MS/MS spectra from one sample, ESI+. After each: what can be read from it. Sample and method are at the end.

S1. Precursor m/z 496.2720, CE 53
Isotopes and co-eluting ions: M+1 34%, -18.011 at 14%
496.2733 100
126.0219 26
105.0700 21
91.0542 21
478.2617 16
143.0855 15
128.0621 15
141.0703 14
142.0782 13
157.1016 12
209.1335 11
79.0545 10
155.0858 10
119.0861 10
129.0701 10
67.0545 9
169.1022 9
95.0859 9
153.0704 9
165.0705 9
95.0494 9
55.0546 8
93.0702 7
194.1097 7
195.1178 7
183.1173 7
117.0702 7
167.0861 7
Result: Ion formula probably C26H42NO6S+. Another ion of the same compound would help confirm this. tR 6.0 min.
Peaks:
55.0546: C4H7+
67.0545: C5H7+
79.0545: C6H7+
91.0542: C7H7+
93.0702: C7H9+
95.0494: C6H7O+
95.0859: C7H11+
105.0700: C8H9+
117.0702: C9H9+
119.0861: C9H11+
126.0219: C2H8NO3S+
128.0621: C10H8+•
129.0701: C10H9+
141.0703: C11H9+
142.0782: C11H10+•
143.0855: C11H11+
153.0704: C12H9+
155.0858: C12H11+
157.1016: C12H13+
165.0705: C13H9+
167.0861: C13H11+
169.1022: C13H13+
183.1173: C14H15+
194.1097: C15H14+•
195.1178: C15H15+
209.1335: C16H17+
478.2617: C26H40NO5S+ (H2O lost)
496.2733: C26H42NO6S+ (precursor)

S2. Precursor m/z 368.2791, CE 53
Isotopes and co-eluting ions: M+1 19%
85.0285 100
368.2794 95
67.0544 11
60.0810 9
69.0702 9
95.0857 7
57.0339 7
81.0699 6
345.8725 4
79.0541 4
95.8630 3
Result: Composition C21H38NO4+; not identified further. Class: Fatty Acyls. tR 5.6 min.
Peaks:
57.0339: C3H5O+
60.0810: C3H10N+
67.0544: C5H7+
69.0702: C5H9+
81.0699: C6H9+
85.0285: C4H5O2+
95.0857: C7H11+
368.2794: C21H38NO4+ (precursor)

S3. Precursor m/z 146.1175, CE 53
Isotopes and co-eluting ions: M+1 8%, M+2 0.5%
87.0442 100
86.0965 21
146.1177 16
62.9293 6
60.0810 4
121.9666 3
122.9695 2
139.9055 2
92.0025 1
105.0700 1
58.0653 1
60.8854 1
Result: Composition C7H16NO2+; not identified further. tR 6.0 min.
Chance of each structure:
Acetylcholine, CC(=O)OCC[N+](C)(C)C as [M]+, p=0.22
2-[ethyl(methyl)amino]ethyl acetate, CCN(C)CCOC(C)=O as [M+H]+, p=0.07
other, p=0.71
Peaks:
86.0965: C5H12N+ (C2H4O2 lost)
87.0442: C4H7O2+ (C3H9N lost)
146.1177: C7H16NO2+ (precursor)

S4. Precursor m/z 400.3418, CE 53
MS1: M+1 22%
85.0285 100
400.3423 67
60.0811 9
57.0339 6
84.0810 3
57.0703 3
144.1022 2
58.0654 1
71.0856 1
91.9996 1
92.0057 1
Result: Composition C23H46NO4+; not identified further. Class: Fatty Acyls. tR 5.7 min.
Peaks:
57.0339: C3H5O+
60.0811: C3H10N+
85.0285: C4H5O2+
400.3423: C23H46NO4+ (precursor)

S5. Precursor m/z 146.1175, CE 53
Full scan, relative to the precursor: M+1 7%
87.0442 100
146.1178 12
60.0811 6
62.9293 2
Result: Composition C7H16NO2+; not identified further. tR 5.6 min.
Peaks:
60.0811: C3H10N+ (C4H6O2 lost)
87.0442: C4H7O2+ (C3H9N lost)
146.1178: C7H16NO2+ (precursor)

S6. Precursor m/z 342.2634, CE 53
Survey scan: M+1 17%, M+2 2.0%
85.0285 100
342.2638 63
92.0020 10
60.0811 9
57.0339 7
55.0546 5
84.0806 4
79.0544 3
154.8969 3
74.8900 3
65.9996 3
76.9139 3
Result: Composition C19H36NO4+; not identified further. tR 5.8 min.
Peaks:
55.0546: C4H7+
57.0339: C3H5O+
60.0811: C3H10N+
85.0285: C4H5O2+
342.2638: C19H36NO4+ (precursor)

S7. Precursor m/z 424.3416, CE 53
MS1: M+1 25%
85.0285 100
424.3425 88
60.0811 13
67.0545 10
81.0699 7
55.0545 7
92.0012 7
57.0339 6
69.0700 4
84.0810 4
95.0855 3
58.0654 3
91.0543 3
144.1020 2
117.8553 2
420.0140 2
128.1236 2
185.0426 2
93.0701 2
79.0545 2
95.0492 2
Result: Composition C25H46NO4+; not identified further. tR 5.6 min.
Peaks:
55.0545: C4H7+
57.0339: C3H5O+
60.0811: C3H10N+
67.0545: C5H7+
81.0699: C6H9+
85.0285: C4H5O2+
424.3425: C25H46NO4+ (precursor)

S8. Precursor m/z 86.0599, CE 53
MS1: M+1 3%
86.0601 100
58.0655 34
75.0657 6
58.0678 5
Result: Composition C4H8NO+; not identified further. tR 6.0 min.
Chance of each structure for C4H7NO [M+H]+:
1,3-dimethylaziridin-2-one, CC1C(=O)N1C, p=0.12
3-ethylaziridin-2-one, CCC1NC1=O, p=0.04
other, p=0.84
Peaks:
58.0655: C3H8N+ (CO lost)
86.0601: C4H8NO+ (precursor)

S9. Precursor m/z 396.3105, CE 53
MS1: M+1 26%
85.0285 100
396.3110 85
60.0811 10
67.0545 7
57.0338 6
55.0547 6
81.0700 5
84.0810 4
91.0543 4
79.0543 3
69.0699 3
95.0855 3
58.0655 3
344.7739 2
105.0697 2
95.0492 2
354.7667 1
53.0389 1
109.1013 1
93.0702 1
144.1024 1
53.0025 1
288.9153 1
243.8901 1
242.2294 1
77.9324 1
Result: Composition C23H42NO4+; not identified further. tR 5.5 min.
Peaks:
55.0547: C4H7+
57.0338: C3H5O+
60.0811: C3H10N+
67.0545: C5H7+
81.0700: C6H9+
85.0285: C4H5O2+
396.3110: C23H42NO4+ (precursor)

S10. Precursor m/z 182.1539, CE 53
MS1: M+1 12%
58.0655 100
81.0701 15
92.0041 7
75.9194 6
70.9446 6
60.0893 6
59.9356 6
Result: Composition C11H20NO+; not identified further. tR 5.9 min.
Peaks:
58.0655: C3H8N+ (C8H12O lost)
81.0701: C6H9+ (C5H11NO lost)

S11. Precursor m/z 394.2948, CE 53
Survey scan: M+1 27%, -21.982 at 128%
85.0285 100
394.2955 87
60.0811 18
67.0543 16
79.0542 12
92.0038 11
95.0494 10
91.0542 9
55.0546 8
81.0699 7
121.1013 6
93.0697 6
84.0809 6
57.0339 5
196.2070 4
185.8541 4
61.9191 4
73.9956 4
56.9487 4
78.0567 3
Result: Composition C23H40NO4+; not identified further. Class: Fatty Acyls. tR 5.5 min.
Peaks:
55.0546: C4H7+
57.0339: C3H5O+
60.0811: C3H10N+
67.0543: C5H7+
79.0542: C6H7+
81.0699: C6H9+
84.0809: C5H10N+
85.0285: C4H5O2+
91.0542: C7H7+
93.0697: C7H9+
95.0494: C6H7O+
121.1013: C9H13+
196.2070: C13H26N+ (C10H14O4 lost)
394.2955: C23H40NO4+ (precursor)

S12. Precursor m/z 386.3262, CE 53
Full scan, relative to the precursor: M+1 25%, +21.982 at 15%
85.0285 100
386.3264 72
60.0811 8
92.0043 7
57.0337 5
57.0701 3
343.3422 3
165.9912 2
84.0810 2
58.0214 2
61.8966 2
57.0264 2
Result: Composition C22H44NO4+; not identified further. tR 5.5 min.
Peaks:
57.0337: C3H5O+
60.0811: C3H10N+
85.0285: C4H5O2+
386.3264: C22H44NO4+ (precursor)

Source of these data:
Instrument: Thermo Q Exactive Orbitrap
Preparation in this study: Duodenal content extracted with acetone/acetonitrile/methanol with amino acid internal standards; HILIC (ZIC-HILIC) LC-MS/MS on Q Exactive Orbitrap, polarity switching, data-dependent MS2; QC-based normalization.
Run type: pooled QC
Run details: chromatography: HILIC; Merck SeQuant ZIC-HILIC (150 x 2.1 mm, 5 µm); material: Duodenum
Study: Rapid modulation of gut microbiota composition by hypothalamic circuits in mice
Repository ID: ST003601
